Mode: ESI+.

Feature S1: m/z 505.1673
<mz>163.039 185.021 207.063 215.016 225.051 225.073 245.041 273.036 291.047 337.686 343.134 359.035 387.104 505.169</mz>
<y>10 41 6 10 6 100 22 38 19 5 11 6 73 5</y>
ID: Ion C23H30NaO11+, likely [M+Na]+ of C23H30O11; structure open. Confidence 0.94. It comes off at 7.0 min.
Fragment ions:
  163.039 C9H7O3+
  185.021 C9H6NaO3+
  207.063 C9H12NaO4+
  215.016 C6H8NaO7+
  225.051 C12H10NaO3+
  225.073 C9H14NaO5+
  245.041 C11H10NaO5+
  273.036 C12H10NaO6+
  291.047 C12H12NaO7+
  387.104 C18H20NaO8+
  505.169 C23H30NaO11+ precursor

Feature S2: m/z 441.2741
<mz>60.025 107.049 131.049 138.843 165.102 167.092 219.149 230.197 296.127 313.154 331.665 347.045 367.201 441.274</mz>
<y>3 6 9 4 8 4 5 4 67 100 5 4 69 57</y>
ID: Ion C26H37N2O4+, likely [M+H]+ of C26H36N2O4; structure open. Confidence 0.75. It comes off at 7.1 min.
Fragment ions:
  107.049 C7H7O+
  131.049 C9H7O+
  165.102 C9H13N2O+
  219.149 C13H19N2O+
  296.127 C18H18NO3+
  313.154 C18H21N2O3+
  367.201 C22H27N2O3+ (C4H10O lost)
  441.274 C26H37N2O4+ precursor

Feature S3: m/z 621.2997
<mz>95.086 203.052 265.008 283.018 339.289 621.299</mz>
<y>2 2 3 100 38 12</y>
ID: Ion C27H51NaO12P+, likely [M+Na]+ of C27H51O12P; structure open. Likely class: Glycerophospholipids. Confidence 0.98. It comes off at 7.2 min.
Fragment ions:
  283.018 C6H13NaO9P+
  339.289 C21H39O3+
  621.299 C27H51NaO12P+ precursor

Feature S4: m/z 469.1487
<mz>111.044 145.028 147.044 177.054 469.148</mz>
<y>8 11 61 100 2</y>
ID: Ion formula C25H25O9+; adduct and structure open. Likely class: Cinnamic acids and derivatives. Confidence 0.99. It comes off at 7.4 min.
Fragment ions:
  111.044 C6H7O2+
  145.028 C9H5O2+
  147.044 C9H7O2+
  177.054 C10H9O3+
  469.148 C25H25O9+ precursor

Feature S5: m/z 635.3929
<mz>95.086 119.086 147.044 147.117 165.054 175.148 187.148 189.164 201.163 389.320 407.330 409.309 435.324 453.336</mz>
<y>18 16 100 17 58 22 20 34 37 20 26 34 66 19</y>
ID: Ion C39H55O7+, likely [M+H]+ of C39H54O7; structure open. Confidence 0.98. It comes off at 8.0 min.
Fragment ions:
  95.086 C7H11+
  119.086 C9H11+
  147.044 C9H7O2+
  147.117 C11H15+
  165.054 C9H9O3+
  175.148 C13H19+
  187.148 C14H19+
  189.164 C14H21+
  201.163 C15H21+
  389.320 C29H41+
  407.330 C29H43O+
  409.309 C28H41O2+
  435.324 C30H43O2+
  453.336 C30H45O3+

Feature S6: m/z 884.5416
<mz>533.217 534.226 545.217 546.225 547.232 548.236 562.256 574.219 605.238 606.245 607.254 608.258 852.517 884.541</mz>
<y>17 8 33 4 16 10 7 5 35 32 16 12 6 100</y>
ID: No confident match or formula. It comes off at 8.1 min.

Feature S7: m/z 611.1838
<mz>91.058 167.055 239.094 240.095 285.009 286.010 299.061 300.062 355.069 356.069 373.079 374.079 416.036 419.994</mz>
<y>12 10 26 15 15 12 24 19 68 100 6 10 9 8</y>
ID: Unassigned. It comes off at 8.2 min.

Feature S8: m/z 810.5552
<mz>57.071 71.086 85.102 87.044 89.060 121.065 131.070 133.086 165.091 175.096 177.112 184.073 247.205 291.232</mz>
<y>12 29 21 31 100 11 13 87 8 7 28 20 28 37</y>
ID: Ion C41H80NO14+, likely [M+NH4]+ of C41H76O14; structure open. Likely class: Phenol ethers. Confidence 0.94. It comes off at 8.4 min.
Chance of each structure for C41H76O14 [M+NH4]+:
  CCCCCCCCCc1ccc(OCCOCCOCCOCCOCCOCCOCCOCCOCCOCCOCCOCCOCCO)cc1 46%
  CCCCCCC(C)(C)c1ccc(OCCOCCOCCOCCOCCOCCOCCOCCOCCOCCOCCOCCOCCO)cc1 7%
  CCC(C)CCC(CC)c1ccc(OCCOCCOCCOCCOCCOCCOCCOCCOCCOCCOCCOCCOCCO)cc1 5%
  CCCCCC(C)(CC)c1ccc(OCCOCCOCCOCCOCCOCCOCCOCCOCCOCCOCCOCCOCCO)cc1 4%
  other 38%
Fragment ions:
  57.071 C4H9+
  71.086 C5H11+
  85.102 C6H13+
  87.044 C4H7O2+
  89.060 C4H9O2+
  121.065 C8H9O+
  131.070 C6H11O3+
  133.086 C6H13O3+
  165.091 C10H13O2+
  175.096 C8H15O4+
  177.112 C8H17O4+
  184.073 C9H12O4+•
  247.205 C17H27O+
  291.232 C19H31O2+

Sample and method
Sample origin: Rhaphiolepis umbellata
Acquired on: Orbitrap Fusion
Study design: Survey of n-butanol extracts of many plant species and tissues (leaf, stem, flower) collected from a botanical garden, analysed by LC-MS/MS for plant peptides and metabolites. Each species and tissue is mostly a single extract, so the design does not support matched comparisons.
Material: stem
Setting: botanical garden, adult live plants
Title: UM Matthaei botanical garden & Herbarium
Keywords: Plant peptides
